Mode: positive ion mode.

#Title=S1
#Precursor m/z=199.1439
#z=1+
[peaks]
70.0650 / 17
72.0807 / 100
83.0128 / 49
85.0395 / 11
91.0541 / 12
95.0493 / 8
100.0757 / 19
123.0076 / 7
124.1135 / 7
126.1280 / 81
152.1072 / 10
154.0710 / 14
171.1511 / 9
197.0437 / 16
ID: C10H19N2O2+; most likely C10H18N2O2 as [M+H]+. No structure assigned. Elutes at 298 s.
Chance of each structure for C10H18N2O2 [M+H]+: 3,6-Diisopropylpiperazine-2,5-dione, CC(C)C1NC(=O)C(C(C)C)NC1=O (0.42); 3,6-dipropylpiperazine-2,5-dione, CCCC1NC(=O)C(CCC)NC1=O (0.03); none of these (0.55)
Peaks: 152.1072 C9H14NO+ (CH5NO lost); 126.1280 C8H16N+ (C2H3NO2 lost); 100.0757 C5H10NO+ (C5H9NO lost); 95.0493 C6H7O+ (C4H12N2O lost); 91.0541 C7H7+ (C3H12N2O2 lost); 85.0395 C3H5N2O+ (C7H14O lost); 83.0128 C4H3O2+ (C6H16N2 lost); 72.0807 C4H10N+ (C6H9NO2 lost); 70.0650 C4H8N+ (C6H11NO2 lost)

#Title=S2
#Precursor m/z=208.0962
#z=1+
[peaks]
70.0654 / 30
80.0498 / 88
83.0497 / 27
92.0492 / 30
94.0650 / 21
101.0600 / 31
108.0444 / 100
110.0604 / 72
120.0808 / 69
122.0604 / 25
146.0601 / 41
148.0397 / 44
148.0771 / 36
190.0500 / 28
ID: Composition C11H14NO3+; not identified further. Elutes at 302 s.
Peaks: 148.0397 C8H6NO2+ (C3H8O lost); 146.0601 C9H8NO+ (C2H6O2 lost); 122.0604 C7H8NO+ (C4H6O2 lost); 120.0808 C8H10N+ (C3H4O3 lost); 110.0604 C6H8NO+ (C5H6O2 lost); 108.0444 C6H6NO+ (C5H8O2 lost); 101.0600 C5H9O2+ (C6H5NO lost); 94.0650 C6H8N+ (C5H6O3 lost); 92.0492 C6H6N+ (C5H8O3 lost); 83.0497 C5H7O+ (C6H7NO2 lost); 80.0498 C5H6N+ (C6H8O3 lost); 70.0654 C4H8N+ (C7H6O3 lost)

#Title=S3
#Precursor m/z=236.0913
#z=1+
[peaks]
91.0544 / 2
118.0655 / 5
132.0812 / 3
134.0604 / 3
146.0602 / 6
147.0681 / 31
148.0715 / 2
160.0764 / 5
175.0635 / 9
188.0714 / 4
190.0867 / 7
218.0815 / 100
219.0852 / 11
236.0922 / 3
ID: C12H14NO4+; most likely C12H13NO4 as [M+H]+. No structure assigned. Elutes at 303 s.
Chance of each structure for C12H13NO4 [M+H]+: 3-(hydroxymethyl)-5-methoxy-1,2-dimethylindole-4,7-dione, COC1=CC(=O)c2c(c(CO)c(C)n2C)C1=O (0.10); none of these (0.90)
Peaks: 236.0922 precursor; 218.0815 C12H12NO3+ (H2O lost); 190.0867 C11H12NO2+ (CH2O2 lost); 188.0714 C11H10NO2+ (CH4O2 lost); 160.0764 C10H10NO+ (C2H4O3 lost); 147.0681 C9H9NO+•; 146.0602 C9H8NO+ (C3H6O3 lost); 118.0655 C8H8N+ (C4H6O4 lost)

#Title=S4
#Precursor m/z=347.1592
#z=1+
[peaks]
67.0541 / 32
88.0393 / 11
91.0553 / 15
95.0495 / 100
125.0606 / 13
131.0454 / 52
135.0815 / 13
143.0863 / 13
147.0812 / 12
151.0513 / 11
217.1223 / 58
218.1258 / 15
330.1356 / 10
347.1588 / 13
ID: Best ion formula, uncertain: C18H23N2O5+. Elutes at 304 s.
Peaks: 347.1588 precursor; 330.1356 C18H20NO5+ (NH3 lost); 217.1223 C14H17O2+ (C4H6N2O3 lost); 151.0513 C7H7N2O2+ (C11H16O3 lost); 147.0812 C10H11O+; 143.0863 C11H11+; 135.0815 C9H11O+; 131.0454 C4H7N2O3+; 125.0606 C7H9O2+; 95.0495 C6H7O+; 91.0553 C7H7+; 88.0393 C3H6NO2+; 67.0541 C5H7+

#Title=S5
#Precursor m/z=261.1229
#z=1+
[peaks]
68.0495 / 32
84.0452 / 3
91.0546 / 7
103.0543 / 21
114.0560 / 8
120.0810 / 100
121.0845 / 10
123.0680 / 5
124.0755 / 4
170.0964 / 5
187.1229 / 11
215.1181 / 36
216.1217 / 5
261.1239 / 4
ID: C14H17N2O3+; most likely C14H16N2O3 as [M+H]+. No structure assigned. Elutes at 307 s.
Chance of each structure for C14H16N2O3 [M+H]+: cyclo(-L-Phe-D-6-Hyp), O=C1C(Cc2ccccc2)N=C(O)C2(O)CCCN12 (0.16); cyclo(Phe-4-Hyp), O=C1C(Cc2ccccc2)N=C(O)C2CC(O)CN12 (0.06); O=C(O)C(Cc1ccccc1)NC(=O)C1CC=CN1 (in silico) (0.05); 3S-hydroxylcyclo(S-Pro-S-Phe), O=C1NC(Cc2ccccc2)C(=O)N2C(O)CCC12 (0.05); none of these (0.68)
Peaks: 261.1239 precursor; 215.1181 C13H15N2O+ (CH2O2 lost); 187.1229 C12H15N2+ (C2H2O3 lost); 170.0964 C12H12N+ (C2H5NO3 lost); 124.0755 C7H10NO+ (C7H7NO2 lost); 120.0810 C8H10N+ (C6H7NO3 lost); 114.0560 C5H8NO2+ (C9H9NO lost); 103.0543 C8H7+ (C6H10N2O3 lost); 91.0546 C7H7+ (C7H10N2O3 lost); 68.0495 C4H6N+ (C10H11NO3 lost)

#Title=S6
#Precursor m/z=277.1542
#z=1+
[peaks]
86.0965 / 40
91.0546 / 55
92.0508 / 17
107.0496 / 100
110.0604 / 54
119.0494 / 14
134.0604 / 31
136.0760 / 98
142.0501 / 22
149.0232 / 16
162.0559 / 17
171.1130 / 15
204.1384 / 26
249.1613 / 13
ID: Composition C15H21N2O3+; not identified further. Likely class: Carboxylic acids and derivatives. Elutes at 308 s.
Peaks: 249.1613 C14H21N2O2+ (CO lost); 204.1384 C13H18NO+ (C2H3NO2 lost); 171.1130 C8H15N2O2+ (C7H6O lost); 162.0559 C9H8NO2+ (C6H13NO lost); 149.0232 C8H5O3+ (C7H16N2 lost); 142.0501 C6H8NO3+ (C9H13N lost); 136.0760 C8H10NO+ (C7H11NO2 lost); 134.0604 C8H8NO+ (C7H13NO2 lost); 119.0494 C8H7O+ (C7H14N2O2 lost); 110.0604 C6H8NO+ (C9H13NO2 lost); 107.0496 C7H7O+ (C8H14N2O2 lost); 91.0546 C7H7+ (C8H14N2O3 lost); 86.0965 C5H12N+ (C10H9NO3 lost)

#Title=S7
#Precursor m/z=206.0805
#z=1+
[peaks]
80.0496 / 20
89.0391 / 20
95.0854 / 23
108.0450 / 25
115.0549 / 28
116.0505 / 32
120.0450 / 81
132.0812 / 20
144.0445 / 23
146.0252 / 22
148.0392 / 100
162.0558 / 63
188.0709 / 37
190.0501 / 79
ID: Composition C11H12NO3+; not identified further. Elutes at 308 s.
Peaks: 190.0501 C10H8NO3+ (CH4 lost); 188.0709 C11H10NO2+ (H2O lost); 162.0558 C9H8NO2+ (C2H4O lost); 148.0392 C8H6NO2+ (C3H6O lost); 144.0445 C9H6NO+ (C2H6O2 lost); 132.0812 C9H10N+ (C2H2O3 lost); 120.0450 C7H6NO+ (C4H6O2 lost); 116.0505 C8H6N+ (C3H6O3 lost); 115.0549 C9H7+ (C2H5NO3 lost); 108.0450 C6H6NO+ (C5H6O2 lost); 89.0391 C7H5+ (C4H7NO3 lost); 80.0496 C5H6N+ (C6H6O3 lost)

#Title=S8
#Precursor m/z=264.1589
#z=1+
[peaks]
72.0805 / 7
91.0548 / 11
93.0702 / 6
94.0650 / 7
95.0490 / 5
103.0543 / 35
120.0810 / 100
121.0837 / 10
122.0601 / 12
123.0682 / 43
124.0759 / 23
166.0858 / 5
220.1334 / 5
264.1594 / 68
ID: C15H22NO3+; most likely C15H21NO3 as [M+H]+. No structure assigned. Elutes at 310 s.
Peaks: 264.1594 precursor; 220.1334 C13H18NO2+ (C2H4O lost); 166.0858 C9H12NO2+ (C6H10O lost); 124.0759 C7H10NO+ (C8H12O2 lost); 123.0682 C7H9NO+•; 122.0601 C7H8NO+ (C8H14O2 lost); 120.0810 C8H10N+ (C7H12O3 lost); 103.0543 C8H7+ (C7H15NO3 lost); 95.0490 C6H7O+ (C9H15NO2 lost); 94.0650 C6H8N+ (C9H14O3 lost); 93.0702 C7H9+ (C8H13NO3 lost); 91.0548 C7H7+ (C8H15NO3 lost); 72.0805 C4H10N+ (C11H12O3 lost)

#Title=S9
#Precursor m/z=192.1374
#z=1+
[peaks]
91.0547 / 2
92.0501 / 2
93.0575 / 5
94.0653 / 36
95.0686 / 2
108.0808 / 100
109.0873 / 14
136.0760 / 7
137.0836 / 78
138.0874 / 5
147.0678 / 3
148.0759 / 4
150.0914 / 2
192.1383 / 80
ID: C12H18NO+; most likely C12H17NO as [M+H]+. No structure assigned. Elutes at 313 s.
Peaks: 192.1383 precursor; 137.0836 C8H11NO+•; 136.0760 C8H10NO+ (C4H8 lost); 108.0808 C7H10N+ (C5H8O lost); 94.0653 C6H8N+ (C6H10O lost)

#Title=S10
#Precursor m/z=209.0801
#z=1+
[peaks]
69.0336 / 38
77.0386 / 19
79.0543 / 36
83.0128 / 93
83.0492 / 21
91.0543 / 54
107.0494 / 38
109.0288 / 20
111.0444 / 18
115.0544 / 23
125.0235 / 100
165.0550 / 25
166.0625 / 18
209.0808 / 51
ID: Composition C11H13O4+; not identified further. Elutes at 318 s.
Peaks: 209.0808 precursor; 166.0625 C9H10O3+•; 165.0550 C9H9O3+ (C2H4O lost); 125.0235 C6H5O3+ (C5H8O lost); 115.0544 C9H7+ (C2H6O4 lost); 111.0444 C6H7O2+ (C5H6O2 lost); 109.0288 C6H5O2+ (C5H8O2 lost); 107.0494 C7H7O+ (C4H6O3 lost); 91.0543 C7H7+ (C4H6O4 lost); 83.0492 C5H7O+ (C6H6O3 lost); 83.0128 C4H3O2+ (C7H10O2 lost); 79.0543 C6H7+ (C5H6O4 lost); 77.0386 C6H5+ (C5H8O4 lost); 69.0336 C4H5O+ (C7H8O3 lost)

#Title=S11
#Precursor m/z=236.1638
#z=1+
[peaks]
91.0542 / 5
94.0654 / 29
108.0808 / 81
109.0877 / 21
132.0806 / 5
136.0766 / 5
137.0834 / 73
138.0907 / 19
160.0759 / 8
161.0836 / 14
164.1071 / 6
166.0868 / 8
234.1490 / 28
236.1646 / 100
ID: C14H22NO2+; most likely C14H21NO2 as [M+H]+. No structure assigned. Elutes at 320 s.
Peaks: 236.1646 precursor; 166.0868 C9H12NO2+ (C5H10 lost); 164.1071 C10H14NO+ (C4H8O lost); 161.0836 C10H11NO+•; 138.0907 C8H12NO+ (C6H10O lost); 137.0834 C8H11NO+•; 136.0766 C8H10NO+ (C6H12O lost); 132.0806 C9H10N+ (C5H12O2 lost); 108.0808 C7H10N+ (C7H12O2 lost); 94.0654 C6H8N+ (C8H14O2 lost); 91.0542 C7H7+ (C7H15NO2 lost)

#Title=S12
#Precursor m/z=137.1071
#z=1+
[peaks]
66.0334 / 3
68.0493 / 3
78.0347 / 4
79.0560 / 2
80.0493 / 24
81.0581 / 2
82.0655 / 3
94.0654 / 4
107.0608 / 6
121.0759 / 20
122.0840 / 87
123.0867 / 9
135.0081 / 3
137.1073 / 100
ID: C8H13N2+; most likely C8H12N2 as [M+H]+. No structure assigned. Elutes at 322 s.
Chance of each structure for C8H12N2 [M+H]+: 3-Ethyl-2,5-dimethylpyrazine, CCc1nc(C)cnc1C (0.30); 2-ethyl-3,5-dimethylpyrazine, CCc1ncc(C)nc1C (0.25); 5-Ethyl-2,3-dimethylpyrazine, CCc1cnc(C)c(C)n1 (0.14); 2,6-Diethylpyrazine, CCc1cncc(CC)n1 (0.06); none of these (0.25)
Peaks: 137.1073 precursor; 122.0840 C7H10N2+•; 121.0759 C7H9N2+ (CH4 lost); 107.0608 C6H7N2+ (C2H6 lost); 94.0654 C6H8N+ (C2H5N lost); 80.0493 C5H6N+ (C3H7N lost); 78.0347 C5H4N+ (C3H9N lost)

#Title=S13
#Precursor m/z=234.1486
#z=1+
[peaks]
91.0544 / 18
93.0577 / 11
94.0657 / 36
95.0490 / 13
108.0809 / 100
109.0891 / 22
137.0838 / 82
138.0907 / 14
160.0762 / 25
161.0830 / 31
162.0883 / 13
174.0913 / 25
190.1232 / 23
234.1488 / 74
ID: Composition C14H20NO2+; not identified further. Elutes at 322 s.
Peaks: 234.1488 precursor; 190.1232 C12H16NO+ (C2H4O lost); 174.0913 C11H12NO+ (C3H8O lost); 161.0830 C10H11NO+•; 160.0762 C10H10NO+ (C4H10O lost); 138.0907 C8H12NO+ (C6H8O lost); 137.0838 C8H11NO+•; 108.0809 C7H10N+ (C7H10O2 lost); 95.0490 C6H7O+ (C8H13NO lost); 94.0657 C6H8N+ (C8H12O2 lost); 93.0577 C6H7N+•; 91.0544 C7H7+ (C7H13NO2 lost)

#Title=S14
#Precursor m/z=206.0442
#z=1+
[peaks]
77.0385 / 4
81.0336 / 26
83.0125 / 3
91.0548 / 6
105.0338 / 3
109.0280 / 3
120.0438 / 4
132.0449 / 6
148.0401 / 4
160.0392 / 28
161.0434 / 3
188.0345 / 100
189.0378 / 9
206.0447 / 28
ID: C10H8NO4+; most likely C10H7NO4 as [M+H]+. No structure assigned. Elutes at 324 s.
Peaks: 206.0447 precursor; 188.0345 C10H6NO3+ (H2O lost); 160.0392 C9H6NO2+ (CH2O2 lost); 148.0401 C8H6NO2+ (C2H2O2 lost); 132.0449 C8H6NO+ (C2H2O3 lost); 91.0548 C7H7+ (C3HNO4 lost); 81.0336 C5H5O+ (C5H3NO3 lost)

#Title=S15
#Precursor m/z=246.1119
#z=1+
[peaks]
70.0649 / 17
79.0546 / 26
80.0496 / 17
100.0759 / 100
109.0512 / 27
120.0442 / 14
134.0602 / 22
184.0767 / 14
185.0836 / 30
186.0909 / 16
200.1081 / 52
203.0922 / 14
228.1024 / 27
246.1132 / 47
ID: Composition C14H16NO3+; not identified further. Elutes at 326 s.
Peaks: 246.1132 precursor; 228.1024 C14H14NO2+ (H2O lost); 200.1081 C13H14NO+ (CH2O2 lost); 186.0909 C12H12NO+ (C2H4O2 lost); 185.0836 C12H11NO+•; 184.0767 C12H10NO+ (C2H6O2 lost); 134.0602 C8H8NO+ (C6H8O2 lost); 120.0442 C7H6NO+ (C7H10O2 lost); 100.0759 C5H10NO+ (C9H6O2 lost); 80.0496 C5H6N+ (C9H10O3 lost); 79.0546 C6H7+ (C8H9NO3 lost); 70.0649 C4H8N+ (C10H8O3 lost)

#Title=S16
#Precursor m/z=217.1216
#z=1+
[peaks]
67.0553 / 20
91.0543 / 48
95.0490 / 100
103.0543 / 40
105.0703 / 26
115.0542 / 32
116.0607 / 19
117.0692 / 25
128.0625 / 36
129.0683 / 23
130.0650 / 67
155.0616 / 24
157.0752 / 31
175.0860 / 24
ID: Composition C14H17O2+; not identified further. Elutes at 327 s.
Peaks: 128.0625 C10H8+•; 117.0692 C9H9+ (C5H8O2 lost); 115.0542 C9H7+ (C5H10O2 lost); 105.0703 C8H9+ (C6H8O2 lost); 103.0543 C8H7+ (C6H10O2 lost); 95.0490 C6H7O+ (C8H10O lost); 91.0543 C7H7+ (C7H10O2 lost)

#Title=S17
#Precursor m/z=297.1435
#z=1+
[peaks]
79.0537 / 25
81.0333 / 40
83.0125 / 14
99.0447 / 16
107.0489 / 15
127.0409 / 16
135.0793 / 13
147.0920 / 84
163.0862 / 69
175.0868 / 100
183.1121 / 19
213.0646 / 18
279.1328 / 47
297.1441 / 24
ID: Best ion formula, uncertain: C14H21N2O5+. Elutes at 329 s.
Peaks: 297.1441 precursor; 279.1328 C14H19N2O4+ (H2O lost); 213.0646 C9H11NO5+•; 183.1121 C9H15N2O2+ (C5H6O3 lost); 175.0868 C10H11N2O+ (C4H10O4 lost); 163.0862 C9H11N2O+ (C5H10O4 lost); 147.0920 C9H11N2+ (C5H10O5 lost); 127.0409 C9H5N+•; 107.0489 C7H7O+ (C7H14N2O4 lost); 99.0447 C5H7O2+ (C9H14N2O3 lost); 83.0125 C4H3O2+; 81.0333 C5H5O+; 79.0537 C6H7+

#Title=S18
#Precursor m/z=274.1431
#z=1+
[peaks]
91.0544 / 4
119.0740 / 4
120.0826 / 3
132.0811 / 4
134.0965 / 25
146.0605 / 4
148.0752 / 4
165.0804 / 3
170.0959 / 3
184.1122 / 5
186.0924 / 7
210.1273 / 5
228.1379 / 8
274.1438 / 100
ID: C16H20NO3+; most likely C16H19NO3 as [M+H]+. No structure assigned. Elutes at 331 s.
Peaks: 274.1438 precursor; 228.1379 C15H18NO+ (CH2O2 lost); 210.1273 C15H16N+ (CH2O2 + H2O lost); 186.0924 C12H12NO+ (C4H8O2 lost); 184.1122 C13H14N+ (C3H6O3 lost); 170.0959 C12H12N+ (C4H8O3 lost); 148.0752 C9H10NO+ (C7H10O2 lost); 146.0605 C9H8NO+ (C7H12O2 lost); 134.0965 C9H12N+ (C7H8O3 lost); 132.0811 C9H10N+ (C7H10O3 lost); 119.0740 C8H9N+•; 91.0544 C7H7+ (C9H13NO3 lost)

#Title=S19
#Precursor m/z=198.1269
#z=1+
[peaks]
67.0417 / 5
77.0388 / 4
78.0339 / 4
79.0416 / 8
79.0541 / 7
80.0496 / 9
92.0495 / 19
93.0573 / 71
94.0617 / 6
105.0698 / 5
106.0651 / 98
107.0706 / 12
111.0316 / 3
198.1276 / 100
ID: C14H16N+; most likely C14H15N as [M+H]+. No structure assigned. Elutes at 333 s.
Peaks: 198.1276 precursor; 106.0651 C7H8N+ (C7H8 lost); 105.0698 C8H9+ (C6H7N lost); 93.0573 C6H7N+•; 92.0495 C6H6N+ (C8H10 lost); 80.0496 C5H6N+ (C9H10 lost); 79.0541 C6H7+ (C8H9N lost); 78.0339 C5H4N+ (C9H12 lost); 77.0388 C6H5+ (C8H11N lost)

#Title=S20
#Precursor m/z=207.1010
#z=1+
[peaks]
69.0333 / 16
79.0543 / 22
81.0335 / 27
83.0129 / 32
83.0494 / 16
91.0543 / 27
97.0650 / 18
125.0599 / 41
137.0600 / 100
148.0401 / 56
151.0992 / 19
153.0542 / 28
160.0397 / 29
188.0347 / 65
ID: Composition C12H15O3+; not identified further. Elutes at 333 s.
Peaks: 153.0542 C8H9O3+ (C4H6 lost); 137.0600 C8H9O2+ (C4H6O lost); 125.0599 C7H9O2+ (C5H6O lost); 97.0650 C6H9O+ (C6H6O2 lost); 91.0543 C7H7+ (C5H8O3 lost); 83.0494 C5H7O+ (C7H8O2 lost); 83.0129 C4H3O2+ (C8H12O lost); 81.0335 C5H5O+ (C7H10O2 lost); 79.0543 C6H7+ (C6H8O3 lost); 69.0333 C4H5O+ (C8H10O2 lost)

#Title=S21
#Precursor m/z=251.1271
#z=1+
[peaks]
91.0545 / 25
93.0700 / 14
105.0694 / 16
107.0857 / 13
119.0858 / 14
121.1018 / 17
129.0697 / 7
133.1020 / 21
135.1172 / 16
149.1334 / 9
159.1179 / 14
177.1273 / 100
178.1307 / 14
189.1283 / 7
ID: C14H19O4+; most likely C14H18O4 as [M+H]+. No structure assigned. Elutes at 334 s.
Peaks: 189.1283 C13H17O+ (CH2O3 lost); 177.1273 C12H17O+ (C2H2O3 lost); 159.1179 C12H15+ (C2H4O4 lost); 149.1334 C11H17+ (C3H2O4 lost); 135.1172 C10H15+ (C4H4O4 lost); 133.1020 C10H13+ (C4H6O4 lost); 129.0697 C10H9+ (C4H10O4 lost); 121.1018 C9H13+ (C5H6O4 lost); 119.0858 C9H11+ (C5H8O4 lost); 107.0857 C8H11+ (C6H8O4 lost); 105.0694 C8H9+ (C6H10O4 lost); 93.0700 C7H9+ (C7H10O4 lost); 91.0545 C7H7+ (C7H12O4 lost)

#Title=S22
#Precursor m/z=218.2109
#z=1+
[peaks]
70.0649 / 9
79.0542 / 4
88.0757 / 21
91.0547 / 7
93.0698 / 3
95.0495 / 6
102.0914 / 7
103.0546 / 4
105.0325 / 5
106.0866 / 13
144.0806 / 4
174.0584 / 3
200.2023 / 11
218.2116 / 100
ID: Composition C12H28NO2+; not identified further. Elutes at 336 s.
Peaks: 218.2116 precursor; 200.2023 C12H26NO+ (H2O lost); 93.0698 C7H9+ (C5H19NO2 lost); 79.0542 C6H7+ (C6H21NO2 lost)

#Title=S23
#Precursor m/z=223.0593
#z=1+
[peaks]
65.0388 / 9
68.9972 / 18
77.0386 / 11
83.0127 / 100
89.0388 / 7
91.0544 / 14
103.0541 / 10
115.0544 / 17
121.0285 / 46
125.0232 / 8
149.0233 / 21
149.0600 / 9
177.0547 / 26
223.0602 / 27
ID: C11H11O5+; most likely C11H10O5 as [M+H]+. No structure assigned. Elutes at 339 s.
Peaks: 223.0602 precursor; 177.0547 C10H9O3+ (CH2O2 lost); 149.0600 C9H9O2+ (C2H2O3 lost); 149.0233 C8H5O3+ (C3H6O2 lost); 125.0232 C6H5O3+ (C5H6O2 lost); 121.0285 C7H5O2+ (C4H6O3 lost); 115.0544 C9H7+ (C2H4O5 lost); 103.0541 C8H7+ (C3H4O5 lost); 91.0544 C7H7+ (C4H4O5 lost); 89.0388 C7H5+ (C4H6O5 lost); 83.0127 C4H3O2+ (C7H8O3 lost); 77.0386 C6H5+ (C5H6O5 lost); 68.9972 C3HO2+ (C8H10O3 lost); 65.0388 C5H5+ (C6H6O5 lost)

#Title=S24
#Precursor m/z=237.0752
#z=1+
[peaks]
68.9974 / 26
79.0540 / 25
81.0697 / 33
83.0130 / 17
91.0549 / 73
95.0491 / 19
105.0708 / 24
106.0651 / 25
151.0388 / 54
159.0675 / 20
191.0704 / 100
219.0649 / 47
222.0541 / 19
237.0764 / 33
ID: C12H13O5+; most likely C12H12O5 as [M+H]+. No structure assigned. Elutes at 340 s.
Chance of each structure for C12H12O5 [M+H]+: Radicinin, CC=Cc1cc2c(c(=O)o1)C(=O)C(O)C(C)O2 (0.16); 5,7-dihydroxy-2-(hydroxymethyl)-6,8-dimethylchromone, Cc1c(O)c(C)c2oc(CO)cc(=O)c2c1O (0.03); none of these (0.81)
Peaks: 237.0764 precursor; 219.0649 C12H11O4+ (H2O lost); 191.0704 C11H11O3+ (CH2O2 lost); 151.0388 C8H7O3+ (C4H6O2 lost); 105.0708 C8H9+ (C4H4O5 lost); 95.0491 C6H7O+ (C6H6O4 lost); 91.0549 C7H7+ (C5H6O5 lost); 83.0130 C4H3O2+ (C8H10O3 lost); 81.0697 C6H9+ (C6H4O5 lost); 79.0540 C6H7+ (C6H6O5 lost); 68.9974 C3HO2+ (C9H12O3 lost)

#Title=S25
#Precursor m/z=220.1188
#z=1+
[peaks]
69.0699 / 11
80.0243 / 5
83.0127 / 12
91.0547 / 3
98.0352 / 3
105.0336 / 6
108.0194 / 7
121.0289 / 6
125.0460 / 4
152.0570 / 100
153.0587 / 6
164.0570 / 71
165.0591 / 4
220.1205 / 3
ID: C10H14N5O+; most likely C10H13N5O as [M+H]+. No structure assigned. Elutes at 342 s.
Chance of each structure for C10H13N5O [M+H]+: 8-oxo-isopentenyladenine, CC(C)=CCNc1ncnc2[nH]c(=O)[nH]c12 (0.42); 6-(3-methylbut-2-enylimino)-3,5-dihydropurin-2-one, CC(C)=CCN=C1NC(=O)NC2=NC=NC21 (0.18); none of these (0.40)
Peaks: 220.1205 precursor; 164.0570 C6H6N5O+ (C4H8 lost); 152.0570 C5H6N5O+ (C5H8 lost); 108.0194 C4H2N3O+ (C6H12N2 lost); 105.0336 C7H5O+ (C3H9N5 lost); 80.0243 C3H2N3+ (C7H12N2O lost); 69.0699 C5H9+ (C5H5N5O lost)

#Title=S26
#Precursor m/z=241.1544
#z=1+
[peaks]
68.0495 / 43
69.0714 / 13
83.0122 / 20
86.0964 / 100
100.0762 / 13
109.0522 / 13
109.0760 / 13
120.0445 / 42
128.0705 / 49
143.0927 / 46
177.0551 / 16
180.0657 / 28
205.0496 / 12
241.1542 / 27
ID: Composition C12H21N2O3+; not identified further. Elutes at 343 s.
Peaks: 241.1542 precursor; 128.0705 C6H10NO2+ (C6H11NO lost); 120.0445 C7H6NO+ (C5H15NO2 lost); 109.0760 C6H9N2+ (C6H12O3 lost); 109.0522 C6H7NO+•; 100.0762 C5H10NO+ (C7H11NO2 lost); 86.0964 C5H12N+ (C7H9NO3 lost); 83.0122 C4H3O2+ (C8H18N2O lost); 68.0495 C4H6N+ (C8H15NO3 lost)

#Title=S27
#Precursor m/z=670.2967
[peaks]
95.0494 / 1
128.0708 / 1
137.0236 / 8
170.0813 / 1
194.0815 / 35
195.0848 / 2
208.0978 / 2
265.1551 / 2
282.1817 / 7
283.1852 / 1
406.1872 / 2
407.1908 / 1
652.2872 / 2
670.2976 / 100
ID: No confident match or formula. Elutes at 346 s.

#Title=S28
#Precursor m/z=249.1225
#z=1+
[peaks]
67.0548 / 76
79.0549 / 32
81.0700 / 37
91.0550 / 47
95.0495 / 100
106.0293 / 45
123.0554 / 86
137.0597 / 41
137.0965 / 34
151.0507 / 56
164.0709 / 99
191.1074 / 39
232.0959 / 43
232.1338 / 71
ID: Best ion formula, uncertain: C13H17N2O3+. Elutes at 354 s.
Peaks: 232.0959 C13H14NO3+ (NH3 lost); 191.1074 C12H15O2+ (CH2N2O lost); 164.0709 C9H10NO2+ (C4H7NO lost); 151.0507 C7H7N2O2+ (C6H10O lost); 137.0965 C9H13O+ (C4H4N2O2 lost); 137.0597 C8H9O2+ (C5H8N2O lost); 123.0554 C6H7N2O+ (C7H10O2 lost); 106.0293 C6H4NO+ (C7H13NO2 lost); 95.0495 C6H7O+ (C7H10N2O2 lost); 91.0550 C7H7+ (C6H10N2O3 lost); 81.0700 C6H9+ (C7H8N2O3 lost); 79.0549 C6H7+ (C7H10N2O3 lost); 67.0548 C5H7+ (C8H10N2O3 lost)

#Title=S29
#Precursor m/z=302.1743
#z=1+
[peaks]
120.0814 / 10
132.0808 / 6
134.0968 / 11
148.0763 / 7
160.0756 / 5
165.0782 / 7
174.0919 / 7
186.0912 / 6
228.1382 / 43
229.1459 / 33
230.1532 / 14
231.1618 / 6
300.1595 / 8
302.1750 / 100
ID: C18H24NO3+; most likely C18H23NO3 as [M+H]+. No structure assigned. Elutes at 355 s.
Peaks: 302.1750 precursor; 231.1618 C15H21NO+•; 230.1532 C15H20NO+ (C3H4O2 lost); 229.1459 C15H19NO+•; 228.1382 C15H18NO+ (C3H6O2 lost); 186.0912 C12H12NO+ (C6H12O2 lost); 174.0919 C11H12NO+ (C7H12O2 lost); 165.0782 C9H11NO2+•; 160.0756 C10H10NO+ (C8H14O2 lost); 148.0763 C9H10NO+ (C9H14O2 lost); 134.0968 C9H12N+ (C9H12O3 lost); 132.0808 C9H10N+ (C9H14O3 lost); 120.0814 C8H10N+ (C10H14O3 lost)

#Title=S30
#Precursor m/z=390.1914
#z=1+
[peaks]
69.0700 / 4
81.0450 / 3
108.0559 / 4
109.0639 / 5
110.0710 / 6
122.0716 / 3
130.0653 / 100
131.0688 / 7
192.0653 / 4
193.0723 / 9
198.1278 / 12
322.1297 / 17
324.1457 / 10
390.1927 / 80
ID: C22H24N5O2+; most likely C22H23N5O2 as [M+H]+. No structure assigned. Elutes at 358 s.
Chance of each structure for C22H23N5O2 [M+H]+: Roquefortine C, C=CC(C)(C)C12CC3C(O)=NC(=Cc4cnc[nH]4)C(=O)N3C1Nc1ccccc12 (0.34); CC(C)=CCn1cc(CC2NC(=O)C(=Cc3cnc[nH]3)NC2=O)c2ccccc21 (0.10); none of these (0.56)
Peaks: 390.1927 precursor; 324.1457 C17H18N5O2+ (C5H6 lost); 322.1297 C17H16N5O2+ (C5H8 lost); 198.1278 C14H16N+ (C8H8N4O2 lost); 193.0723 C8H9N4O2+ (C14H15N lost); 130.0653 C9H8N+; 110.0710 C5H8N3+

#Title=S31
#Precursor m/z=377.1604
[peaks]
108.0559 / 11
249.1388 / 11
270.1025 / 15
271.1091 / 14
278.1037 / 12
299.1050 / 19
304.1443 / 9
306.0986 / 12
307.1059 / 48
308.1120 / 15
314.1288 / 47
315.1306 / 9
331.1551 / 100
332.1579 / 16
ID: No confident match or formula. Elutes at 359 s.

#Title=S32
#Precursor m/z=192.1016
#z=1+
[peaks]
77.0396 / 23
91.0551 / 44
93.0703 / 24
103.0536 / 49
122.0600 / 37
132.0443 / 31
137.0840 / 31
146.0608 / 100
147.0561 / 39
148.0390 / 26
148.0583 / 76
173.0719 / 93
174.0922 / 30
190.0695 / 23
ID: Composition C11H14NO2+; not identified further. Elutes at 360 s.
Peaks: 174.0922 C11H12NO+ (H2O lost); 148.0390 C8H6NO2+ (C3H8 lost); 146.0608 C9H8NO+ (C2H6O lost); 137.0840 C8H11NO+•; 132.0443 C8H6NO+ (C3H8O lost); 122.0600 C7H8NO+ (C4H6O lost); 103.0536 C8H7+ (C3H7NO2 lost); 93.0703 C7H9+ (C4H5NO2 lost); 91.0551 C7H7+ (C4H7NO2 lost); 77.0396 C6H5+ (C5H9NO2 lost)

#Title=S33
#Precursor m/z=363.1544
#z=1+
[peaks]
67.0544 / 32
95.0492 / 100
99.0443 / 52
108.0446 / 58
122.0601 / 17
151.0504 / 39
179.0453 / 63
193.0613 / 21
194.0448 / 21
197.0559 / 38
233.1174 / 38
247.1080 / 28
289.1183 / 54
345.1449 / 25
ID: C18H23N2O6+; most likely C18H22N2O6 as [M+H]+. No structure assigned. Elutes at 362 s.
Peaks: 345.1449 C18H21N2O5+ (H2O lost); 289.1183 C15H17N2O4+ (C3H6O2 lost); 247.1080 C13H15N2O3+ (C5H8O3 lost); 233.1174 C14H17O3+ (C4H6N2O3 lost); 197.0559 C8H9N2O4+ (C10H14O2 lost); 194.0448 C9H8NO4+ (C9H15NO2 lost); 193.0613 C9H9N2O3+ (C9H14O3 lost); 179.0453 C8H7N2O3+ (C10H16O3 lost); 151.0504 C7H7N2O2+; 122.0601 C7H8NO+; 108.0446 C6H6NO+; 99.0443 C5H7O2+; 95.0492 C6H7O+; 67.0544 C5H7+

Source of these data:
Sample origin: Penicillium chrysogenum
Instrument: impact II
Preparation in this study: Fungal extracts analyzed on a Bruker Impact II QTOF mass spectrometer.
Material: fungal extract
Dataset: Set of Amazonian fungal strains part 3
Accession: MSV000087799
